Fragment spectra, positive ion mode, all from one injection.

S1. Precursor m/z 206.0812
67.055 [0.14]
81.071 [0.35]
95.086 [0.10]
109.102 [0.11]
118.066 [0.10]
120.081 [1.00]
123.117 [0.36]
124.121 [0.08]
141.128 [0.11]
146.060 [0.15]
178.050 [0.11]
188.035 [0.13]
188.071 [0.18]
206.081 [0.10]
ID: Fragments: 188.071 C11H10NO2+, 146.060 C9H8NO+, 120.081 C8H10N+, 81.071 C6H9+. Ion formula C11H12NO3+; adduct and structure open. Possibly formed in the source. Elutes at 10.5 min.

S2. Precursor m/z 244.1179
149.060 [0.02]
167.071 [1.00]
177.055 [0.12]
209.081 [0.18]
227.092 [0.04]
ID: Assigned ions: 209.081 C11H13O4+, 167.071 C9H11O3+. C11H18NO5+; most likely C11H14O5 as [M+NH4]+. No structure assigned. Elutes at 10.5 min.
Structure candidates for C11H14O5 [M+NH4]+, most likely first: 3-(3-methylfuran-2,5-diyl)-dipropionic acid, Cc1cc(CCC(=O)O)oc1CCC(=O)O: 10%; other: 90%

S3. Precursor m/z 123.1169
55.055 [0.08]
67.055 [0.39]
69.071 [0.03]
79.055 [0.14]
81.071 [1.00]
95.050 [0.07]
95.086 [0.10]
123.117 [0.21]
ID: Peaks explained: 81.071 C6H9+, 67.055 C5H7+. Ion formula C9H15+; adduct and structure open. Elutes at 10.5 min.

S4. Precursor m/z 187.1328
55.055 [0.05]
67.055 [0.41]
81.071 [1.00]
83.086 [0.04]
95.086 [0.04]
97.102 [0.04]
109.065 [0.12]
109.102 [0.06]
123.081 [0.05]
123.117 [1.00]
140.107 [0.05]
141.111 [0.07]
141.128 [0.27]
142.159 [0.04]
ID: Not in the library, but it fragments like 3-hydroxy-8-undecenoic acid (CCC=CCCCCC(O)CC(=O)O) offset by -14.0157 = -CH2. So [M+H]+ of C10H18O3. Likely change: one CH2 fewer (demethylated form or lower homolog). The link is tentative. Elutes at 10.5 min.

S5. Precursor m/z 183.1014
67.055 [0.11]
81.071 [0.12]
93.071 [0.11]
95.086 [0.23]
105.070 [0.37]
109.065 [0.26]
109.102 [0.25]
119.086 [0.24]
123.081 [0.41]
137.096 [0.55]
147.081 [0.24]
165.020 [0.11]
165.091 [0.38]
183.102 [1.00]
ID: Fragments: 165.091 C10H13O2+, 137.096 C9H13O+, 123.081 C8H11O+, 105.070 C8H9+. Ion formula C10H15O3+; adduct and structure open. Elutes at 10.5 min.

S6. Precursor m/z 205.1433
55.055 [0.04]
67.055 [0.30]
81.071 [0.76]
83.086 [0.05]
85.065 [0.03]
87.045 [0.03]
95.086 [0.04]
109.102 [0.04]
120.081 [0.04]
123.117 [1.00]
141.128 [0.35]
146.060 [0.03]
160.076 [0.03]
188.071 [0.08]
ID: Main product ions: 141.128 C9H17O+, 123.117 C9H15+, 83.086 C6H11+, 81.071 C6H9+, 67.055 C5H7+, 55.055 C4H7+. C10H21O4+; most likely C10H20O4 as [M+H]+. No structure assigned. Elutes at 10.5 min.
Structure candidates for C10H20O4 [M+H]+, most likely first: 2,10-dihydroxydecanoic acid, O=C(O)C(O)CCCCCCCCO: 16%; other: 84%

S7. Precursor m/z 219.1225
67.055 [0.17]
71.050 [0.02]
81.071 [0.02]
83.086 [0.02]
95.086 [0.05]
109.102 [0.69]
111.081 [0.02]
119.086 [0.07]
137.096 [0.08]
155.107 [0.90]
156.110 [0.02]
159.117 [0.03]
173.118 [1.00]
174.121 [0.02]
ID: C10H19O5+; most likely C10H18O5 as [M+H]+. No structure assigned. Elutes at 10.5 min.
Structure candidates for C10H18O5 [M+H]+, most likely first: 2-Hydroxydecanedioic acid, O=C(O)CCCCCCCC(O)C(=O)O: 44%; other: 56%

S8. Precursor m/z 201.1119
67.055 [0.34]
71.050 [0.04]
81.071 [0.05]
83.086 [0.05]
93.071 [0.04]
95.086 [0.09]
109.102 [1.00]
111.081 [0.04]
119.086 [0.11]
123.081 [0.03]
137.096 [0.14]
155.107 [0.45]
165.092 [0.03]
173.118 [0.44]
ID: Ion formula C10H17O4+; adduct and structure open. Possibly formed in the source. Elutes at 10.5 min.

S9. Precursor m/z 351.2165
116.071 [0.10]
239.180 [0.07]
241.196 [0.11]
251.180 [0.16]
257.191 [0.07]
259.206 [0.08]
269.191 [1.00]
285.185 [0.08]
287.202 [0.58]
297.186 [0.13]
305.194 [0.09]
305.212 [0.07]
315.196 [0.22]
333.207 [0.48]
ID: Peaks explained: 287.202 C19H27O2+, 269.191 C19H25O+. Ion formula C20H31O5+; adduct and structure open. Likely class: Prenol lipids. Elutes at 10.5 min.

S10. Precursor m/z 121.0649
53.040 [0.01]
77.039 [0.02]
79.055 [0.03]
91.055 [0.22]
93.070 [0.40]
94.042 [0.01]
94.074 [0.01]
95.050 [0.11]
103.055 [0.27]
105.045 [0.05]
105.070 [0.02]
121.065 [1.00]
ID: Ion formula C8H9O+; adduct and structure open. Possibly formed in the source. Elutes at 10.6 min.

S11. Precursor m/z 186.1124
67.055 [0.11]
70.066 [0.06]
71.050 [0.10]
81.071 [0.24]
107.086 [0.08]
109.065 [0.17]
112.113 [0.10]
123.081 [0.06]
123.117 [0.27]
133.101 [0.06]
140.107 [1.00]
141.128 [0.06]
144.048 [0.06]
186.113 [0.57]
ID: Ion formula C9H16NO3+; adduct and structure open. Elutes at 10.6 min.

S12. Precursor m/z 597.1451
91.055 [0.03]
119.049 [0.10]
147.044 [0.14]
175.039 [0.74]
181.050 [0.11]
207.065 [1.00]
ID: Tentative composition C26H29O16+. Elutes at 10.6 min.

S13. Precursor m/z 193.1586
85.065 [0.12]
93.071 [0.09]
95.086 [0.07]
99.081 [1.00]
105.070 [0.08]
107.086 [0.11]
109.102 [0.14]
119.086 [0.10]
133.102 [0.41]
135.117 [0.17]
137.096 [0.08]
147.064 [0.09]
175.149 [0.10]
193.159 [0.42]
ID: C13H21O+; most likely C13H20O as [M+H]+. No structure assigned. Elutes at 10.6 min.
Structure candidates for C13H20O [M+H]+, most likely first: Ionone, CC(=O)C=CC1C(C)=CCCC1(C)C: 9%; pseudoionone, CC(=O)C=CC=C(C)CCC=C(C)C: 9%; Edulan II, CC1CC=C2C(C)(C)CC=CC2(C)O1: 3%; other: 79%

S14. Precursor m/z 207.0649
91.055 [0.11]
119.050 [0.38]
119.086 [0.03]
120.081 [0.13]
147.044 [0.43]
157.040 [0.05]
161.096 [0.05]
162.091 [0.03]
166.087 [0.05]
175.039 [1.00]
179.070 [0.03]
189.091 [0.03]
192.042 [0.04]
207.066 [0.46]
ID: Formula only (level 4): ion C11H11O4+; adduct uncertain. Possibly an in-source product of S12. Elutes at 10.6 min.

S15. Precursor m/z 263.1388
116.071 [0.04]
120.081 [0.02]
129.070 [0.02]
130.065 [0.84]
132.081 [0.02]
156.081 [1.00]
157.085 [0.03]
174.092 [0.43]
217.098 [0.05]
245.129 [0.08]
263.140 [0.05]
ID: Ion formula C14H19N2O3+; adduct and structure open. Elutes at 10.6 min.

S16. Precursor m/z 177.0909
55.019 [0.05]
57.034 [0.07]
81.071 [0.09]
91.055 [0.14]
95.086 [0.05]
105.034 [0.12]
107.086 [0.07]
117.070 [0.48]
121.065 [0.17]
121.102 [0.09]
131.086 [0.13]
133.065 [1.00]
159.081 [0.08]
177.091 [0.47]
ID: Ion formula C11H13O2+; adduct and structure open. Elutes at 10.6 min.

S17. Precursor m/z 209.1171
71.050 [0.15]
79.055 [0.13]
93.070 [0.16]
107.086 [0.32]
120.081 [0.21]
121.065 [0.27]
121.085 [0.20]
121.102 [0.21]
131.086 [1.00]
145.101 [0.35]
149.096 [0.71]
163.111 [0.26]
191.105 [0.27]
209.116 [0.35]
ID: Main product ions: 149.096 C10H13O+, 131.086 C10H11+. Precursor ion composition C12H17O3+; no structure assigned. Elutes at 10.6 min.

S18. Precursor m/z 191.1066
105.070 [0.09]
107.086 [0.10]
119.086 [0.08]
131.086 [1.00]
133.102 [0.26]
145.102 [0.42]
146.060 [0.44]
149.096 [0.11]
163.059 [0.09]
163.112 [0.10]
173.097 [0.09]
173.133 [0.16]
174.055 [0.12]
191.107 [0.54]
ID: Peaks explained: 163.112 C11H15O+, 149.096 C10H13O+, 145.102 C11H13+, 133.102 C10H13+, 131.086 C10H11+, 107.086 C8H11+. Ion formula C12H15O2+; adduct and structure open. Elutes at 10.6 min.

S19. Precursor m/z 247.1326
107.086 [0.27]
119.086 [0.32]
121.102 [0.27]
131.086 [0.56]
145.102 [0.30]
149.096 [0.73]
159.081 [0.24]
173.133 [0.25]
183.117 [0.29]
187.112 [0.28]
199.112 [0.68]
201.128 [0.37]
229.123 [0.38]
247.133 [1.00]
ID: Ion formula C15H19O3+; adduct and structure open. Elutes at 10.6 min.

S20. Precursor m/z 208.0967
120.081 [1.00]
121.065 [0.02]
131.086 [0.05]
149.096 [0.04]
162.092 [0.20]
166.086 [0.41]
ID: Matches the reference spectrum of N-acetylphenylalanine. Formula C11H13NO3, ion [M+H]+, structure CC(O)=NC(Cc1ccccc1)C(=O)O. Elutes at 10.6 min.

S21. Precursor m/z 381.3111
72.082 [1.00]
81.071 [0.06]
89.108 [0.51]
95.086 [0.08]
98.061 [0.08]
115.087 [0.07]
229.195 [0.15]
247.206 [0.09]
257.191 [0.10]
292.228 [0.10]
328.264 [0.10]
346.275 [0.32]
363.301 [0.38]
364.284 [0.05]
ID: C22H41N2O3+; most likely C22H40N2O3 as [M+H]+. No structure assigned. Elutes at 10.6 min.
Structure candidates for C22H40N2O3 [M+H]+, most likely first: CCCCCC(O)C=CC1CCC(=O)C1CCCCC(=O)NCCCCN (in silico): 11%; other: 89%

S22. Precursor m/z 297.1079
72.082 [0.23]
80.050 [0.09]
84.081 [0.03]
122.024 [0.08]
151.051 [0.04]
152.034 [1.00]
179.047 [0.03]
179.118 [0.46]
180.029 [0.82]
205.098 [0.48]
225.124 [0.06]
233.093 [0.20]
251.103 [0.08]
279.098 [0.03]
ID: Fragments: 233.093 C12H13N2O3+, 205.098 C11H13N2O2+, 180.029 C8H6NO4+, 179.118 C10H15N2O+, 152.034 C7H6NO3+, 72.082 C4H10N+. C13H17N2O6+; most likely C13H16N2O6 as [M+H]+. No structure assigned. Elutes at 10.6 min.

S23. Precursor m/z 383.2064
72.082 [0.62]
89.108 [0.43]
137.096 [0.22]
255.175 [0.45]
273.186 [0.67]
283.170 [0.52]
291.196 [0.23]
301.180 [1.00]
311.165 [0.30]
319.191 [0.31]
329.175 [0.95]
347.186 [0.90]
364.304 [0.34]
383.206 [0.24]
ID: C20H31O7+; most likely C20H30O7 as [M+H]+. No structure assigned. Elutes at 10.6 min.

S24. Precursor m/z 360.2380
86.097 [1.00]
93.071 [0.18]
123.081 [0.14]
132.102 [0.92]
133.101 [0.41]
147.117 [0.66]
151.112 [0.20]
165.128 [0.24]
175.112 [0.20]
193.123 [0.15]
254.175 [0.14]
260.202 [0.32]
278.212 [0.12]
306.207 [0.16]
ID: C18H34NO6+; most likely C18H33NO6 as [M+H]+. No structure assigned. Elutes at 10.6 min.

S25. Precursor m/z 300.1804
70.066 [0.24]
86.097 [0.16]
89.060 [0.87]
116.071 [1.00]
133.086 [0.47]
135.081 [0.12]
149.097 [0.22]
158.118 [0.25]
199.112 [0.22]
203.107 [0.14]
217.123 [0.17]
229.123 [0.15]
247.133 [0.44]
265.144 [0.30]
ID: Ion formula C15H26NO5+; adduct and structure open. Elutes at 10.6 min.

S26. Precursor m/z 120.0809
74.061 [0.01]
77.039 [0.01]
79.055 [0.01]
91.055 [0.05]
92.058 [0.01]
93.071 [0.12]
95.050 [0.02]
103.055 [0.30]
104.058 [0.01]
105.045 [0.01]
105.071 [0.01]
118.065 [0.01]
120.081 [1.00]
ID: Fragments: 103.055 C8H7+, 93.071 C7H9+, 91.055 C7H7+. Ion formula C8H10N+; adduct and structure open. Possibly formed in the source. Elutes at 10.6 min.

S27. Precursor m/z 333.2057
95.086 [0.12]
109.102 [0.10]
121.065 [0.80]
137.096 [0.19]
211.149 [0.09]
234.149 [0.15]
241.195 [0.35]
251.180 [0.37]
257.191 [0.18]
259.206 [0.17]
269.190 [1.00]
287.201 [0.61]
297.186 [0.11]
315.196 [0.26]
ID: Ion formula C20H29O4+; adduct and structure open. Elutes at 10.6 min.

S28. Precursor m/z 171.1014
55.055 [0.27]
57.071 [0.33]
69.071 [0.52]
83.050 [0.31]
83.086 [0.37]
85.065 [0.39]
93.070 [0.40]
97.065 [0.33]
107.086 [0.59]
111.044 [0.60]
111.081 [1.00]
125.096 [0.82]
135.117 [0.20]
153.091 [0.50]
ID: C9H15O3+; most likely C9H14O3 as [M+H]+. No structure assigned. Elutes at 10.6 min.

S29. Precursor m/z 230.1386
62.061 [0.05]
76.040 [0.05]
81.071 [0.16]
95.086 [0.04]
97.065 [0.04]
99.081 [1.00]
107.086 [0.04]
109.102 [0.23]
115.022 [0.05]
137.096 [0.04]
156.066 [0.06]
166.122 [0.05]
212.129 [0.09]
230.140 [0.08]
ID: Fragments: 212.129 C11H18NO3+, 109.102 C8H13+, 99.081 C6H11O+, 81.071 C6H9+. Ion formula C11H20NO4+; adduct and structure open. Likely class: Carboxylic acids and derivatives. Elutes at 10.6 min.

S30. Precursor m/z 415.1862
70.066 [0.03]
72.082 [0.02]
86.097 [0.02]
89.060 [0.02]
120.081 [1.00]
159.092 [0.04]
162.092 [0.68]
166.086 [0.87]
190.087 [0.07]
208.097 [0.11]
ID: Fragments: 208.097 C11H14NO3+, 190.087 C11H12NO2+, 166.086 C9H12NO2+, 162.092 C10H12NO+, 120.081 C8H10N+. Ion formula C22H27N2O6+; adduct and structure open. Elutes at 10.6 min.
Structure candidates for C11H13NO3 [2M+H]+, most likely first: N-acetylphenylalanine, CC(=O)NC(Cc1ccccc1)C(=O)O: 30%; other: 70%

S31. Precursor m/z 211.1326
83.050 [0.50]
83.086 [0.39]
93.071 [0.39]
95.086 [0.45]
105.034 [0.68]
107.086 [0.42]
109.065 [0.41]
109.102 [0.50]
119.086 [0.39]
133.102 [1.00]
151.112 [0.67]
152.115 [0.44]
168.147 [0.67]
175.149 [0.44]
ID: C12H19O3+; most likely C12H18O3 as [M+H]+. No structure assigned. Elutes at 10.6 min.
Structure candidates for C12H18O3 [M+H]+, most likely first: Jasmonic acid, CCC=CCC1C(=O)CCC1CC(=O)O: 17%; C=C(C)C1OC1CC(C)=CCOC(C)=O: 4%; other: 79%

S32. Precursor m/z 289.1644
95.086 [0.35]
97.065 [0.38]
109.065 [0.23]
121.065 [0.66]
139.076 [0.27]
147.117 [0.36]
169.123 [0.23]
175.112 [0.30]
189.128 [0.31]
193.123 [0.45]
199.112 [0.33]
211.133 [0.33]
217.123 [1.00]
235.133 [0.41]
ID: C14H25O6+; most likely C14H24O6 as [M+H]+. No structure assigned. Elutes at 10.7 min.
Structure candidates for C14H24O6 [M+H]+, most likely first: 3,10-dihydroxy-4,9-dimethyldodec-6-enedioic acid, CC(CC=CCC(C)C(O)CC(=O)O)C(O)CC(=O)O: 30%; other: 70%

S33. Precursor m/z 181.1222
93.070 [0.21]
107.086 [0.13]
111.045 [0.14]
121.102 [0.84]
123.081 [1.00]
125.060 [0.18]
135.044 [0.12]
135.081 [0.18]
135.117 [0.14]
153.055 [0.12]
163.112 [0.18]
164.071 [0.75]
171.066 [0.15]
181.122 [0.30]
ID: Ion formula C11H17O2+; adduct and structure open. Elutes at 10.7 min.

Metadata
Species: Mus musculus
MS platform: Q-Exactive
Study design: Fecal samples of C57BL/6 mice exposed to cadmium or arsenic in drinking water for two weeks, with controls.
Time: 2 weeks exposure
Material: feces
Method: nanoLC Q-Exactive positive DDA
Medium: drinking water
Strain: C57BL/6
Project: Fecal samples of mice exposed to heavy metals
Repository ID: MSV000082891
